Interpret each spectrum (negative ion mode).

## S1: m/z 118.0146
(72.9925;999) <C2HO3- (CH3NO lost)>
(74.0242;734) <C2H4NO2- (CO2 lost)>
(75.0083;661) <C2H3O3- (HNCO lost)>
(71.0498;429)
(72.0086;403) <C2H2NO2- (CH2O2 lost)>
(60.9926;130) <CHO3- (C2H3NO lost)>
(59.0131;99) <C2H3O2- (CHNO2 lost)>
(73.0289;85)
Interpretation: The ion is C3H4NO4-. Confidence 1.00. Retention 6.1 min. Collision energy 40.

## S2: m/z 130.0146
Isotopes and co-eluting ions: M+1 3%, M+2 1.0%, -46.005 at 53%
(59.0132;999) <C2H3O2- (C2HNO2 lost)>
(103.0034;927) <C3H3O4- (HCN lost)>
(61.9877;46)
Interpretation: The ion is C4H4NO4-. Confidence 0.98. Retention 6.2 min. Collision energy 40.

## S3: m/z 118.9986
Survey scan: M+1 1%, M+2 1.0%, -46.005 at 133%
(72.9927;999) <C2HO3- (CH2O2 lost)>
(75.0082;824) <C2H3O3- (CO2 lost)>
(118.9986;211) <C3H3O5- (precursor)>
(74.0245;48)
(61.9878;48)
Interpretation: The ion is C3H3O5-. Confidence 1.00. Retention 6.2 min. Collision energy 40.

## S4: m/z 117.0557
(71.0499;999) <C4H7O- (CH2O2 lost)>
(117.0558;927) <C5H9O3- (precursor)>
(60.9924;897) <CHO3- (C4H8 lost)>
(74.0242;443)
(73.0289;224) <C3H5O2- (C2H4O lost)>
(71.0134;143) <C3H3O2- (C2H6O lost)>
(72.9981;119)
(59.0132;117) <C2H3O2- (C3H6O lost)>
(86.9639;116)
Interpretation: The ion is C5H9O3-. Confidence 1.00. Retention 6.2 min. Collision energy 40.

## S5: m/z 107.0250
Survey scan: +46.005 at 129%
(65.9980;999) <C3NO- (C2H3N lost)>
(65.0139;761) <C3HN2- (C2H2O lost)>
(86.0083;466)
Interpretation: Ion C5H3N2O-, likely [M-H]- of C5H4N2O; structure open. Confidence 0.95. Retention 6.2 min. Collision energy 40.
Chance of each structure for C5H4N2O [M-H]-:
  12% 5-Methylisoxazole-3-carbonitrile, Cc1cc(C#N)no1
  88% something else

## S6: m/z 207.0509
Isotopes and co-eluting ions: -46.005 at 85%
(83.0137;999) <C4H3O2- (C3H8O5 lost)>
(118.9931;368)
(73.0291;182) <C3H5O2- (C4H6O5 lost)>
(162.9829;138)
(92.0848;126)
(88.9876;119) <C2HO4- (C5H10O3 lost)>
(71.0133;99) <C3H3O2- (C4H8O5 lost)>
(59.0130;86) <C2H3O2- (C5H8O5 lost)>
(75.0026;82)
(73.0648;63)
Interpretation: The ion is C7H11O7-. Confidence 1.00. Retention 6.2 min. Collision energy 40.

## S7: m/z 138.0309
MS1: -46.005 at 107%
(66.0343;999) <C4H4N- (CN2O2 lost)>
(67.0298;791) <C3H3N2- (C2HNO2 lost)>
(65.9980;593) <C3NO- (C2H4N2O lost)>
(91.0474;556)
(96.8865;517)
Interpretation: The ion is C5H4N3O2-. Confidence 0.98. Retention 6.3 min. Collision energy 40.

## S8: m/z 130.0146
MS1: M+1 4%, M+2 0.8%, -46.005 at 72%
(103.0036;999) <C3H3O4- (HCN lost)>
(59.0132;959) <C2H3O2- (C2HNO2 lost)>
(61.9877;51)
Interpretation: The ion is C4H4NO4-. Confidence 0.98. Retention 6.4 min. Collision energy 40.

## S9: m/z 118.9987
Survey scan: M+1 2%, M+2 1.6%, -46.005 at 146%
(72.9927;999) <C2HO3- (CH2O2 lost)>
(75.0083;788) <C2H3O3- (CO2 lost)>
(118.9990;174) <C3H3O5- (precursor)>
(74.0245;75)
(71.0280;47)
(72.9138;40)
Interpretation: The ion is C3H3O5-. Confidence 1.00. Retention 6.4 min. Collision energy 40.

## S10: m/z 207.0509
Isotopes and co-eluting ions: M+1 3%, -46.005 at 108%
(83.0134;999) <C4H3O2- (C3H8O5 lost)>
(73.0289;328) <C3H5O2- (C4H6O5 lost)>
(162.9830;161)
(92.0862;156)
(118.9931;137)
(71.0132;137) <C3H3O2- (C4H8O5 lost)>
(161.0463;101) <C6H9O5- (CH2O2 lost)>
(92.0811;97)
(78.0155;73)
(85.9277;73)
Interpretation: The ion is C7H11O7-. Confidence 1.00. Retention 6.4 min. Collision energy 40.

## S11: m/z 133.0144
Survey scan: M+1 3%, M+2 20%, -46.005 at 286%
(71.0134;999) <C3H3O2- (CH2O3 lost)>
(89.0242;562) <C3H5O3- (CO2 lost)>
(61.0096;513)
(96.9695;482)
(78.9588;224)
(133.0141;166) <C4H5O5- (precursor)>
(87.0084;136) <C3H3O3- (CH2O2 lost)>
(93.8860;122)
Interpretation: The ion is C4H5O5-. Confidence 1.00. Retention 6.4 min. Collision energy 40.

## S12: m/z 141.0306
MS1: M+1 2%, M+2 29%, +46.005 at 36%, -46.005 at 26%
(72.9928;999) <C2HO3- (C3H4N2 lost)>
(97.0406;959) <C4H5N2O- (CO2 lost)>
(98.0246;885) <C4H4NO2- (HNCO lost)>
(79.0291;547)
Interpretation: The ion is C5H5N2O3-. Confidence 0.99. Retention 6.5 min. Collision energy 40.

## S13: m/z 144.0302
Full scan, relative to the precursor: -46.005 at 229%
(59.0133;999) <C2H3O2- (C3H3NO2 lost)>
(73.0292;826) <C3H5O2- (C2HNO2 lost)>
(58.0520;643)
(68.9545;628)
(89.9852;569)
(61.9887;543)
Interpretation: The ion is C5H6NO4-. Confidence 0.92. Retention 6.5 min. Collision energy 40.

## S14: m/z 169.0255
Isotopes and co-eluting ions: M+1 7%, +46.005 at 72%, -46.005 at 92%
(71.0130;999) <C3H3O2- (C3H2N2O2 lost)>
(98.0249;931) <C4H4NO2- (C2HNO2 lost)>
(72.9926;745) <C2HO3- (C4H4N2O lost)>
(118.1451;624)
(154.0547;617)
Interpretation: The ion is C6H5N2O4-. Confidence 0.96. Retention 6.5 min. Collision energy 40.

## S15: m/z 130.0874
(59.0132;999) <C2H3O2- (C4H9N lost)>
(103.0034;897)
(130.0877;426) <C6H12NO2- (precursor)>
(87.0447;173) <C4H7O2- (C2H5N lost)>
(61.9879;170)
Interpretation: The ion is C6H12NO2-. Confidence 1.00. Retention 6.5 min. Collision energy 40.

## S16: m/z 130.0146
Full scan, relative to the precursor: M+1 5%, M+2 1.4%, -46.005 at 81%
(103.0036;999) <C3H3O4- (HCN lost)>
(59.0132;980) <C2H3O2- (C2HNO2 lost)>
(61.9878;220)
(87.0450;140)
(92.0862;51)
(92.0815;46)
Interpretation: The ion is C4H4NO4-. Confidence 0.98. Retention 6.5 min. Collision energy 40.

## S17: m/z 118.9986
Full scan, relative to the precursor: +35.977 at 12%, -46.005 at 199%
(72.9927;999) <C2HO3- (CH2O2 lost)>
(75.0082;858) <C2H3O3- (CO2 lost)>
(61.9877;127)
(59.0133;109)
(74.0245;97)
Interpretation: The ion is C3H3O5-. Confidence 1.00. Retention 6.6 min. Collision energy 40.

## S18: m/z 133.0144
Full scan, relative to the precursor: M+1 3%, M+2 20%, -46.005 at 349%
(71.0135;999) <C3H3O2- (CH2O3 lost)>
(61.0096;378)
(96.9698;134)
(92.0840;102)
Interpretation: The ion is C4H5O5-. Confidence 1.00. Retention 6.6 min. Collision energy 40.

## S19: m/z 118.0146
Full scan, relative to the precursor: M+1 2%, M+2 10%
(74.0241;999) <C2H4NO2- (CO2 lost)>
(72.9927;765) <C2HO3- (CH3NO lost)>
(72.0086;260) <C2H2NO2- (CH2O2 lost)>
(59.0131;193) <C2H3O2- (CHNO2 lost)>
(75.0083;164) <C2H3O3- (HNCO lost)>
(73.0290;133)
(64.0486;106)
Interpretation: The ion is C3H4NO4-. Confidence 1.00. Retention 6.7 min. Collision energy 40.

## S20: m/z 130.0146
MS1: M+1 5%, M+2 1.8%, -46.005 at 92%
(59.0132;999) <C2H3O2- (C2HNO2 lost)>
(103.0036;980) <C3H3O4- (HCN lost)>
(61.9878;200)
(72.9928;41) <C2HO3- (C2H3NO lost)>
Interpretation: The ion is C4H4NO4-. Confidence 0.98. Retention 6.7 min. Collision energy 40.

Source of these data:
Organism: Canis lupus familiaris
MS platform: Thermo Q Exactive Orbitrap
Preparation in this study: Serum (100 µL) precipitated with 8:1:1 acetonitrile:methanol:acetone, dried, reconstituted in 0.1% formic acid; reversed-phase C18-PFP UHPLC, Q Exactive Orbitrap, positive and negative ESI separate injections.
Study design: Serum metabolomes of diabetic dogs were compared with breed-matched healthy control dogs to test whether they resemble human type 1 diabetes. Untargeted LC-MS was run in positive and negative ion modes.
Sample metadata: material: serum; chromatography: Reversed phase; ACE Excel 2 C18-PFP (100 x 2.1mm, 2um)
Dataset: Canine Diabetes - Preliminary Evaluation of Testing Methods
